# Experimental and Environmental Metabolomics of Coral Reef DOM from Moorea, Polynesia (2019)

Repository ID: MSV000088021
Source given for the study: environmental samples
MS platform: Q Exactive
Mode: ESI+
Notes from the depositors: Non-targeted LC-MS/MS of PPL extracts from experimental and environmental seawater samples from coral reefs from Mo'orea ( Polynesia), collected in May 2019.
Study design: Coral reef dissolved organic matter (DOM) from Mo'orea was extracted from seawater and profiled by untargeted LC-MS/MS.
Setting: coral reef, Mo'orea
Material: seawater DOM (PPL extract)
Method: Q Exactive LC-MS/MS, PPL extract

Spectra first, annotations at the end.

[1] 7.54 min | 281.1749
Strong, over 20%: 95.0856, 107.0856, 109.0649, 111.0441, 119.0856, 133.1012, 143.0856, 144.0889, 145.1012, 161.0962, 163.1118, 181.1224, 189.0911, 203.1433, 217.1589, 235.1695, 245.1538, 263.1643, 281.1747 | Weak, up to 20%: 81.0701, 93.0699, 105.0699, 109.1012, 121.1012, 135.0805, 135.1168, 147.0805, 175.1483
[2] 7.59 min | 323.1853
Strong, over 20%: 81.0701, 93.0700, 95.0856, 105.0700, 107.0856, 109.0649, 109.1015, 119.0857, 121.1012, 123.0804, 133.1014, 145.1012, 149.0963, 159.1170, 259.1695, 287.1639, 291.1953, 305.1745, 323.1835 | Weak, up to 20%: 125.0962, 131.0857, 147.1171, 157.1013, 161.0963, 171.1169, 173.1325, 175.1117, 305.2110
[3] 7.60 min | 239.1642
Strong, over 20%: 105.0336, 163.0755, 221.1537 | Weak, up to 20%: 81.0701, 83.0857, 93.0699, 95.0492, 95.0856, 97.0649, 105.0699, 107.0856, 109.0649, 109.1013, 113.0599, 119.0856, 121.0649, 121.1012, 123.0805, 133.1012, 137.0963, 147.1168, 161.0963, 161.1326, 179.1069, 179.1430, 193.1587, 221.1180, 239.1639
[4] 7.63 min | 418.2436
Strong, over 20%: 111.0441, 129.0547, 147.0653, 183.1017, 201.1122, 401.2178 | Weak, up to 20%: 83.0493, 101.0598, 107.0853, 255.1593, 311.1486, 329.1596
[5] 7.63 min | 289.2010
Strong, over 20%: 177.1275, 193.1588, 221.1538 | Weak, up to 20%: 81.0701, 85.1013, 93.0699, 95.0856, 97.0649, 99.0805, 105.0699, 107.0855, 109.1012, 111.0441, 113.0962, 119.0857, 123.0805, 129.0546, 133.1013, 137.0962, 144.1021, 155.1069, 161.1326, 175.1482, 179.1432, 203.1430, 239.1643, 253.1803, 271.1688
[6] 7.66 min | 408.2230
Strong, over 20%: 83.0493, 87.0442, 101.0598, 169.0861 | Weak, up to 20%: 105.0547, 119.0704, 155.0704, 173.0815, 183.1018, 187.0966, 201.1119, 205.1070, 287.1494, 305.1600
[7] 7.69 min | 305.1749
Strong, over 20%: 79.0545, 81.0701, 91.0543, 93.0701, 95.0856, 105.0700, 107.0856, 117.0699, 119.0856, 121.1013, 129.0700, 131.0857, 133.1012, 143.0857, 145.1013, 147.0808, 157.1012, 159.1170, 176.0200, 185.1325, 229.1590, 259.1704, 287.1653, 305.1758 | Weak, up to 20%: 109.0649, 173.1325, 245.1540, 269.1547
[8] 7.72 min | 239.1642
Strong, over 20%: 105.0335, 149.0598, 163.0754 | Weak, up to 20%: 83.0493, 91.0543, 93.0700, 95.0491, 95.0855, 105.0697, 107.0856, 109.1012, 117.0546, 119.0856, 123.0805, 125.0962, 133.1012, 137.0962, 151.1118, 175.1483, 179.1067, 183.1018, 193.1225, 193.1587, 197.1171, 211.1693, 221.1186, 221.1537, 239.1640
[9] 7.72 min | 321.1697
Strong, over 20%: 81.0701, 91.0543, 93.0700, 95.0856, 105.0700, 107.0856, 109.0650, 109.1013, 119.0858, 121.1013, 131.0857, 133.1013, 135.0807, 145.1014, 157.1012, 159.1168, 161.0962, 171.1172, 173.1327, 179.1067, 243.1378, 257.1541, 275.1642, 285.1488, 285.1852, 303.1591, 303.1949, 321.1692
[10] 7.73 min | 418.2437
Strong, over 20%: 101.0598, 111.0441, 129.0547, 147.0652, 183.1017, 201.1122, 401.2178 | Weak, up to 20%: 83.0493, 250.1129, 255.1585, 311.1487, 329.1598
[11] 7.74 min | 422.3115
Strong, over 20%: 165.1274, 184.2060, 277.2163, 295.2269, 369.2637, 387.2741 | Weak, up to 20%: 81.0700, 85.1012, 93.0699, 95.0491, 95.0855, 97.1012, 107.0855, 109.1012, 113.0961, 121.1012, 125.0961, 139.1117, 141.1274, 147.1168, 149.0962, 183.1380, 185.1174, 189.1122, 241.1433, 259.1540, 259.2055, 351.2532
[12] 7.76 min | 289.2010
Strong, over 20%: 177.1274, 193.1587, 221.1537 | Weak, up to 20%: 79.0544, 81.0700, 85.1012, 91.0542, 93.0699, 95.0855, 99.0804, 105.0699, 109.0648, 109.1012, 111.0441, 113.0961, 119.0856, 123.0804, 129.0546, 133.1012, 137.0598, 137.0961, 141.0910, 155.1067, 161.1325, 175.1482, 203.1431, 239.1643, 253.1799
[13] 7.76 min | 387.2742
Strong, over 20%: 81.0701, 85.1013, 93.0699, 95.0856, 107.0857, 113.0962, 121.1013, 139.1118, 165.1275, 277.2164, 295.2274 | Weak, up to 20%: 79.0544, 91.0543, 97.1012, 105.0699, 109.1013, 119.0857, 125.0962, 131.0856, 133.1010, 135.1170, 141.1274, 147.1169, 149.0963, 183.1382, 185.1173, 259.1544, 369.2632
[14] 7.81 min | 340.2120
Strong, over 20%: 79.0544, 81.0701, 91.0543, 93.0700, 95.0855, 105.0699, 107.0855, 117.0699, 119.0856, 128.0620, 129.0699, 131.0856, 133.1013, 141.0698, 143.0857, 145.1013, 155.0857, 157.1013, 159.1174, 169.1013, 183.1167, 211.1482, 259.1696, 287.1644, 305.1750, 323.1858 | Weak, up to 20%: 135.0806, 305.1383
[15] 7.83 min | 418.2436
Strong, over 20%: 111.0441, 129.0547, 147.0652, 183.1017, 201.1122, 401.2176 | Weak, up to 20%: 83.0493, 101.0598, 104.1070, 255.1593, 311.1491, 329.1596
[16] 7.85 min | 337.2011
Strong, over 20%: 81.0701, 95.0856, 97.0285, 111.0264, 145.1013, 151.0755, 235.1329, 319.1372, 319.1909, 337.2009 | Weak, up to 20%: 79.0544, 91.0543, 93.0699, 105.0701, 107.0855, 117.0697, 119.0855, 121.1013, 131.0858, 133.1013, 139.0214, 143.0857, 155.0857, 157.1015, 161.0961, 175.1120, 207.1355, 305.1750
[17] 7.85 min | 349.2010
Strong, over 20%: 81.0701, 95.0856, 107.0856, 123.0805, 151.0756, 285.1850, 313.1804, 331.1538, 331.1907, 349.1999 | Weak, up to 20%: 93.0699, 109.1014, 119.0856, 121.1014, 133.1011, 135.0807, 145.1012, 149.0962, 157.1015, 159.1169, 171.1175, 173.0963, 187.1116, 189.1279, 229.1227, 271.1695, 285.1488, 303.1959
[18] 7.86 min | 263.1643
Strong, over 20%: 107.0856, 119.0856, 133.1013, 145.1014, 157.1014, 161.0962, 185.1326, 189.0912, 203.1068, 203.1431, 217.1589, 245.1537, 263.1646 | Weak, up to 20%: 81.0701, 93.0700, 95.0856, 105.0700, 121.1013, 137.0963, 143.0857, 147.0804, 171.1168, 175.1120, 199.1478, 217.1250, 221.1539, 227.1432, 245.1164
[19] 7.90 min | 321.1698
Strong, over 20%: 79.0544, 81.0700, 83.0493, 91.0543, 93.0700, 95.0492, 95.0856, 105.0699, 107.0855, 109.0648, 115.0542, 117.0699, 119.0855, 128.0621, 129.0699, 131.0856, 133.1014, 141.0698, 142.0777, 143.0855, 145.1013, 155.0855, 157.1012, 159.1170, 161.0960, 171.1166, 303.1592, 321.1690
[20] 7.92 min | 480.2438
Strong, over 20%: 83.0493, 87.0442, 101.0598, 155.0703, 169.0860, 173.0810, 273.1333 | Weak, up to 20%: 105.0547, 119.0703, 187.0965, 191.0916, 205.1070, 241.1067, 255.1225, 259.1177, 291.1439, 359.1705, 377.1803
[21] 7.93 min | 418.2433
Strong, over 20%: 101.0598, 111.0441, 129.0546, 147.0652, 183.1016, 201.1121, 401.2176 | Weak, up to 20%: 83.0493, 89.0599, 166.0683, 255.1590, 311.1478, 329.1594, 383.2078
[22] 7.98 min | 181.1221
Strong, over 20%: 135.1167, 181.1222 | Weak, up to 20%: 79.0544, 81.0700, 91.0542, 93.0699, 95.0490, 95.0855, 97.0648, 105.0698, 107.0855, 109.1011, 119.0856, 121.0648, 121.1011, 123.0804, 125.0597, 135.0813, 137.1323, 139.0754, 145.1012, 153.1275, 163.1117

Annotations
1 (281.1749): Ion C16H25O4+, likely [M+H]+ of C16H24O4; structure open.
Peaks:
  81.0701 C6H9+
  93.0699 C7H9+
  95.0856 C7H11+
  105.0699 C8H9+
  107.0856 C8H11+
  109.0649 C7H9O+
  109.1012 C8H13+
  111.0441 C6H7O2+
  119.0856 C9H11+
  121.1012 C9H13+
  133.1012 C10H13+
  135.0805 C9H11O+
  135.1168 C10H15+
  143.0856 C11H11+
  145.1012 C11H13+
  147.0805 C10H11O+
  161.0962 C11H13O+
  163.1118 C11H15O+
  175.1483 C13H19+
  181.1224 C11H17O2+
  203.1433 C14H19O+ (loss of C2H6O3)
  217.1589 C15H21O+ (loss of CH2O2 + H2O)
  235.1695 C15H23O2+ (loss of CH2O2)
  245.1538 C16H21O2+ (loss of 2 H2O)
  263.1643 C16H23O3+ (loss of H2O)
  281.1747 C16H25O4+ precursor
Ranked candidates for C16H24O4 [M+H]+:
  CC1CCCC=CC2CC(O)CC2C(O)C=CC(=O)O1: 13%
  CC1CCC2C(C)C(=O)OC3CC4(C)CCC1C32OO4: 8%
  CC1CCC2C(C)C(=O)CC3OC4(C)CCC1C32OO4: 5%
  CC1CCC2C(C)C(=O)CC3OC4(C)OC32C1CC4O: 4%
  other: 70%
2 (323.1853): Not annotated.
3 (239.1642): Composition C14H23O3+; not identified further.
Peaks:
  81.0701 C6H9+
  83.0857 C6H11+
  93.0699 C7H9+
  95.0492 C6H7O+
  95.0856 C7H11+
  97.0649 C6H9O+
  105.0336 C7H5O+
  105.0699 C8H9+
  107.0856 C8H11+
  109.0649 C7H9O+
  109.1013 C8H13+
  113.0599 C6H9O2+
  119.0856 C9H11+
  121.0649 C8H9O+
  121.1012 C9H13+
  123.0805 C8H11O+
  133.1012 C10H13+
  137.0963 C9H13O+
  147.1168 C11H15+ (loss of C3H8O3)
  161.0963 C11H13O+ (loss of C3H10O2)
  161.1326 C12H17+ (loss of C2H6O3)
  179.1069 C11H15O2+ (loss of C3H8O)
  179.1430 C12H19O+ (loss of C2H4O2)
  193.1587 C13H21O+ (loss of CH2O2)
  221.1537 C14H21O2+ (loss of H2O)
  239.1639 C14H23O3+ precursor
4 (418.2436): Composition C20H36NO8+; not identified further. (p = 1.00).
Peaks:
  83.0493 C5H7O+
  101.0598 C5H9O2+
  111.0441 C6H7O2+
  129.0547 C6H9O3+
  147.0653 C6H11O4+
  183.1017 C10H15O3+
  201.1122 C10H17O4+
  255.1593 C14H23O4+
  329.1596 C16H25O7+ (loss of C4H11NO)
  401.2178 C20H33O8+ (loss of NH3)
5 (289.2010): Ion C15H29O5+, likely [M+H]+ of C15H28O5; structure open. (p = 0.98).
Peaks:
  81.0701 C6H9+
  85.1013 C6H13+
  93.0699 C7H9+
  95.0856 C7H11+
  97.0649 C6H9O+
  99.0805 C6H11O+
  105.0699 C8H9+
  107.0855 C8H11+
  109.1012 C8H13+
  111.0441 C6H7O2+
  113.0962 C7H13O+
  119.0857 C9H11+
  123.0805 C8H11O+
  129.0546 C6H9O3+
  133.1013 C10H13+
  137.0962 C9H13O+
  155.1069 C9H15O2+
  161.1326 C12H17+
  175.1482 C13H19+
  177.1275 C12H17O+
  179.1432 C12H19O+
  193.1588 C13H21O+ (loss of C2H8O4)
  203.1430 C14H19O+ (loss of CH10O4)
  221.1538 C14H21O2+ (loss of CH8O3)
  239.1643 C14H23O3+ (loss of CH6O2)
  253.1803 C15H25O3+ (loss of 2 H2O)
6 (408.2230): Ion C18H34NO9+, likely [M+NH4]+ of C18H30O9; structure open. (p = 0.97).
Peaks:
  83.0493 C5H7O+
  87.0442 C4H7O2+
  101.0598 C5H9O2+
  105.0547 C4H9O3+
  155.0704 C8H11O3+
  169.0861 C9H13O3+
  183.1018 C10H15O3+
  187.0966 C9H15O4+
  205.1070 C9H17O5+
  287.1494 C14H23O6+
7 (305.1749): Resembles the [M+H-H2O]+ spectrum of 12,15-dihydroxy-7-methyl-8-oxabicyclo[11.3.0]hexadeca-2,10-dien-9-one (CC1CCCC=CC2CC(O)CC2C(O)C=CC(=O)O1, m/z 263.1642); the precursor differs by +C2H2O. That gives C18H25O4+. The formula is firmer than the structure.
Peaks:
  79.0545 C6H7+
  81.0701 C6H9+
  91.0543 C7H7+
  93.0701 C7H9+
  95.0856 C7H11+
  105.0700 C8H9+
  107.0856 C8H11+
  109.0649 C7H9O+
  117.0699 C9H9+
  119.0856 C9H11+
  121.1013 C9H13+
  129.0700 C10H9+
  131.0857 C10H11+
  133.1012 C10H13+
  143.0857 C11H11+
  145.1013 C11H13+
  147.0808 C10H11O+
  157.1012 C12H13+
  159.1170 C12H15+
  173.1325 C13H17+
  185.1325 C14H17+
  245.1540 C16H21O2+ (loss of C2H4O2)
  259.1704 C17H23O2+ (loss of CH2O2)
  269.1547 C18H21O2+ (loss of 2 H2O)
  287.1653 C18H23O3+ (loss of H2O)
  305.1758 C18H25O4+ precursor
8 (239.1642): Composition C14H23O3+; not identified further.
Peaks:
  95.0491 C6H7O+
  105.0335 C7H5O+
  117.0546 C5H9O3+
  119.0856 C9H11+
  137.0962 C9H13O+
  179.1067 C11H15O2+ (loss of C3H8O)
  183.1018 C10H15O3+ (loss of C4H8)
  193.1587 C13H21O+ (loss of CH2O2)
  211.1693 C13H23O2+ (loss of CO)
  221.1537 C14H21O2+ (loss of H2O)
  239.1640 C14H23O3+ precursor
9 (321.1697): Level 3: related to the [M+H-H2O]+ ion of artemisinin, CC1CCC2C(C)C(=O)OC3OC4(C)CCC1C32OO4, with +C3H4O (+56.0262 Da). That gives C18H25O5+. Treat the relationship as a lead only.
Peaks:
  81.0701 C6H9+
  91.0543 C7H7+
  93.0700 C7H9+
  95.0856 C7H11+
  105.0700 C8H9+
  107.0856 C8H11+
  109.0650 C7H9O+
  119.0858 C9H11+
  121.1013 C9H13+
  131.0857 C10H11+
  133.1013 C10H13+
  135.0807 C9H11O+
  145.1014 C11H13+
  159.1168 C12H15+
  161.0962 C11H13O+
  173.1327 C13H17+
  179.1067 C11H15O2+
  243.1378 C16H19O2+ (loss of C2H6O3)
  257.1541 C17H21O2+ (loss of CH2O2 + H2O)
  275.1642 C17H23O3+ (loss of CH2O2)
  285.1488 C18H21O3+ (loss of 2 H2O)
  303.1591 C18H23O4+ (loss of H2O)
  321.1692 C18H25O5+ precursor
10 (418.2437): Composition C20H36NO8+; not identified further. (p = 1.00).
Peaks:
  83.0493 C5H7O+
  101.0598 C5H9O2+
  111.0441 C6H7O2+
  129.0547 C6H9O3+
  147.0652 C6H11O4+
  183.1017 C10H15O3+
  201.1122 C10H17O4+
  255.1585 C14H23O4+
  329.1598 C16H25O7+ (loss of C4H11NO)
  401.2178 C20H33O8+ (loss of NH3)
11 (422.3115): Composition C21H44NO7+; not identified further.
Peaks:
  81.0700 C6H9+
  85.1012 C6H13+
  93.0699 C7H9+
  95.0491 C6H7O+
  95.0855 C7H11+
  97.1012 C7H13+
  107.0855 C8H11+
  109.1012 C8H13+
  113.0961 C7H13O+
  121.1012 C9H13+
  125.0961 C8H13O+
  139.1117 C9H15O+
  141.1274 C9H17O+
  147.1168 C11H15+
  149.0962 C10H13O+
  165.1274 C11H17O+
  183.1380 C11H19O2+
  184.2060 C12H26N+
  185.1174 C10H17O3+
  189.1122 C9H17O4+
  259.2055 C18H27O+
  277.2163 C18H29O2+
  295.2269 C18H31O3+
  351.2532 C21H35O4+ (loss of H9NO3)
  369.2637 C21H37O5+ (loss of 2 H2O + NH3)
  387.2741 C21H39O6+ (loss of H2O + NH3)
12 (289.2010): Ion C15H29O5+, likely [M+H]+ of C15H28O5; structure open. (p = 1.00).
Peaks:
  79.0544 C6H7+
  81.0700 C6H9+
  85.1012 C6H13+
  93.0699 C7H9+
  95.0855 C7H11+
  99.0804 C6H11O+
  105.0699 C8H9+
  109.0648 C7H9O+
  109.1012 C8H13+
  111.0441 C6H7O2+
  113.0961 C7H13O+
  119.0856 C9H11+
  123.0804 C8H11O+
  129.0546 C6H9O3+
  137.0598 C8H9O2+
  137.0961 C9H13O+
  141.0910 C8H13O2+
  155.1067 C9H15O2+
  161.1325 C12H17+
  175.1482 C13H19+
  177.1274 C12H17O+
  193.1587 C13H21O+ (loss of C2H8O4)
  203.1431 C14H19O+ (loss of CH10O4)
  221.1537 C14H21O2+ (loss of CH8O3)
  239.1643 C14H23O3+ (loss of CH6O2)
  253.1799 C15H25O3+ (loss of 2 H2O)
13 (387.2742): Composition C21H39O6+; not identified further.
Peaks:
  79.0544 C6H7+
  81.0701 C6H9+
  85.1013 C6H13+
  91.0543 C7H7+
  93.0699 C7H9+
  95.0856 C7H11+
  97.1012 C7H13+
  105.0699 C8H9+
  107.0857 C8H11+
  109.1013 C8H13+
  113.0962 C7H13O+
  119.0857 C9H11+
  121.1013 C9H13+
  125.0962 C8H13O+
  131.0856 C10H11+
  133.1010 C10H13+
  135.1170 C10H15+
  139.1118 C9H15O+
  141.1274 C9H17O+
  147.1169 C11H15+
  149.0963 C10H13O+
  165.1275 C11H17O+
  183.1382 C11H19O2+
  185.1173 C10H17O3+
  259.1544 C13H23O5+
  277.2164 C18H29O2+
  295.2274 C18H31O3+ (loss of C3H8O3)
  369.2632 C21H37O5+ (loss of H2O)
14 (340.2120): Ion C18H30NO5+, likely [M+NH4]+ of C18H26O5; structure open.
Peaks:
  79.0544 C6H7+
  81.0701 C6H9+
  91.0543 C7H7+
  93.0700 C7H9+
  95.0855 C7H11+
  105.0699 C8H9+
  107.0855 C8H11+
  117.0699 C9H9+
  119.0856 C9H11+
  128.0620 C10H8+•
  129.0699 C10H9+
  131.0856 C10H11+
  133.1013 C10H13+
  135.0806 C9H11O+
  141.0698 C11H9+
  143.0857 C11H11+
  145.1013 C11H13+
  155.0857 C12H11+
  157.1013 C12H13+
  159.1174 C12H15+
  169.1013 C13H13+
  183.1167 C14H15+
  211.1482 C16H19+
  259.1696 C17H23O2+ (loss of CH7NO3)
  287.1644 C18H23O3+ (loss of 2 H2O + NH3)
  305.1750 C18H25O4+ (loss of H2O + NH3)
  323.1858 C18H27O5+ (loss of NH3)
15 (418.2436): Composition C20H36NO8+; not identified further. (p = 1.00).
Peaks:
  83.0493 C5H7O+
  101.0598 C5H9O2+
  111.0441 C6H7O2+
  129.0547 C6H9O3+
  147.0652 C6H11O4+
  183.1017 C10H15O3+
  201.1122 C10H17O4+
  255.1593 C14H23O4+
  329.1596 C16H25O7+ (loss of C4H11NO)
  401.2176 C20H33O8+ (loss of NH3)
16 (337.2011): Composition C19H29O5+; not identified further.
Peaks:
  79.0544 C6H7+
  81.0701 C6H9+
  91.0543 C7H7+
  93.0699 C7H9+
  95.0856 C7H11+
  97.0285 C5H5O2+
  105.0701 C8H9+
  107.0855 C8H11+
  117.0697 C9H9+
  119.0855 C9H11+
  121.1013 C9H13+
  131.0858 C10H11+
  133.1013 C10H13+
  143.0857 C11H11+
  145.1013 C11H13+
  151.0755 C9H11O2+
  155.0857 C12H11+
  157.1015 C12H13+
  161.0961 C11H13O+
  175.1120 C12H15O+
  235.1329 C14H19O3+
  305.1750 C18H25O4+ (loss of CH4O)
  319.1909 C19H27O4+ (loss of H2O)
  337.2009 C19H29O5+ precursor
17 (349.2010): Ion C20H29O5+, likely [M+H]+ of C20H28O5; structure open.
Peaks:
  81.0701 C6H9+
  93.0699 C7H9+
  95.0856 C7H11+
  107.0856 C8H11+
  109.1014 C8H13+
  119.0856 C9H11+
  121.1014 C9H13+
  123.0805 C8H11O+
  133.1011 C10H13+
  135.0807 C9H11O+
  145.1012 C11H13+
  149.0962 C10H13O+
  151.0756 C9H11O2+
  157.1015 C12H13+
  159.1169 C12H15+
  171.1175 C13H15+
  173.0963 C12H13O+
  187.1116 C13H15O+
  189.1279 C13H17O+
  229.1227 C15H17O2+
  271.1695 C18H23O2+ (loss of C2H6O3)
  285.1488 C18H21O3+ (loss of C2H8O2)
  285.1850 C19H25O2+ (loss of CH2O2 + H2O)
  303.1959 C19H27O3+ (loss of CH2O2)
  313.1804 C20H25O3+ (loss of 2 H2O)
  331.1907 C20H27O4+ (loss of H2O)
  349.1999 C20H29O5+ precursor
18 (263.1643): Composition C16H23O3+; not identified further.
Peaks:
  81.0701 C6H9+
  93.0700 C7H9+
  95.0856 C7H11+
  105.0700 C8H9+
  107.0856 C8H11+
  119.0856 C9H11+
  121.1013 C9H13+
  133.1013 C10H13+
  137.0963 C9H13O+
  143.0857 C11H11+
  145.1014 C11H13+
  147.0804 C10H11O+
  157.1014 C12H13+
  161.0962 C11H13O+
  171.1168 C13H15+ (loss of C3H8O3)
  175.1120 C12H15O+ (loss of C4H8O2)
  185.1326 C14H17+ (loss of C2H6O3)
  189.0912 C12H13O2+ (loss of C4H10O)
  199.1478 C15H19+ (loss of CH2O2 + H2O)
  203.1068 C13H15O2+ (loss of C3H8O)
  203.1431 C14H19O+ (loss of C2H4O2)
  217.1589 C15H21O+ (loss of CH2O2)
  221.1539 C14H21O2+ (loss of C2H2O)
  227.1432 C16H19O+ (loss of 2 H2O)
  245.1537 C16H21O2+ (loss of H2O)
  263.1646 C16H23O3+ precursor
19 (321.1698): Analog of 3-Hydroxy-5-isopropylidene-3,8-dimethyl-2,3,3a,4,5,8a-hexahydro-6(1H)-azulenone (CC(C)=C1CC2C(=C(C)CC1=O)CCC2(C)O); mass difference +86.0004, +C3H2O3. So [M+H]+ of C18H24O5. The scaffold is a hypothesis.
Peaks:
  79.0544 C6H7+
  81.0700 C6H9+
  91.0543 C7H7+
  93.0700 C7H9+
  95.0492 C6H7O+
  95.0856 C7H11+
  105.0699 C8H9+
  107.0855 C8H11+
  109.0648 C7H9O+
  115.0542 C9H7+
  117.0699 C9H9+
  119.0855 C9H11+
  128.0621 C10H8+•
  129.0699 C10H9+
  131.0856 C10H11+
  133.1014 C10H13+
  141.0698 C11H9+
  142.0777 C11H10+•
  143.0855 C11H11+
  145.1013 C11H13+
  155.0855 C12H11+
  157.1012 C12H13+
  159.1170 C12H15+
  161.0960 C11H13O+
  303.1592 C18H23O4+ (loss of H2O)
  321.1690 C18H25O5+ precursor
20 (480.2438): Ion C21H38NO11+, likely [M+NH4]+ of C21H34O11; structure open.
Peaks:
  83.0493 C5H7O+
  87.0442 C4H7O2+
  101.0598 C5H9O2+
  105.0547 C4H9O3+
  155.0703 C8H11O3+
  169.0860 C9H13O3+
  173.0810 C8H13O4+
  187.0965 C9H15O4+
  191.0916 C8H15O5+
  205.1070 C9H17O5+
  241.1067 C12H17O5+
  255.1225 C13H19O5+
  259.1177 C12H19O6+
  273.1333 C13H21O6+
  291.1439 C13H23O7+
  359.1705 C17H27O8+
  377.1803 C17H29O9+
21 (418.2433): Composition C20H36NO8+; not identified further. (p = 1.00).
Peaks:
  83.0493 C5H7O+
  101.0598 C5H9O2+
  111.0441 C6H7O2+
  129.0546 C6H9O3+
  147.0652 C6H11O4+
  183.1016 C10H15O3+
  201.1121 C10H17O4+
  255.1590 C14H23O4+
  329.1594 C16H25O7+ (loss of C4H11NO)
  401.2176 C20H33O8+ (loss of NH3)
22 (181.1221): Dihydroactinidiolide, C11H16O2, [M+H]+, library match (level 2). SMILES CC1(C)CCCC2(C)OC(=O)C=C12.
Peaks:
  79.0544 C6H7+
  81.0700 C6H9+
  91.0542 C7H7+ (loss of C4H10O2)
  93.0699 C7H9+ (loss of C4H8O2)
  95.0855 C7H11+ (loss of C4H6O2)
  97.0648 C6H9O+ (loss of C5H8O)
  105.0698 C8H9+ (loss of C3H8O2)
  107.0855 C8H11+ (loss of C3H6O2)
  109.1011 C8H13+ (loss of C3H4O2)
  119.0856 C9H11+ (loss of C2H6O2)
  121.0648 C8H9O+ (loss of C3H8O)
  121.1011 C9H13+ (loss of C2H4O2)
  123.0804 C8H11O+ (loss of C3H6O)
  125.0597 C7H9O2+ (loss of C4H8)
  135.1167 C10H15+ (loss of CH2O2)
  137.1323 C10H17+ (loss of CO2)
  139.0754 C8H11O2+ (loss of C3H6)
  145.1012 C11H13+ (loss of 2 H2O)
  153.1275 C10H17O+ (loss of CO)
  163.1117 C11H15O+ (loss of H2O)
  181.1222 C11H17O2+ precursor
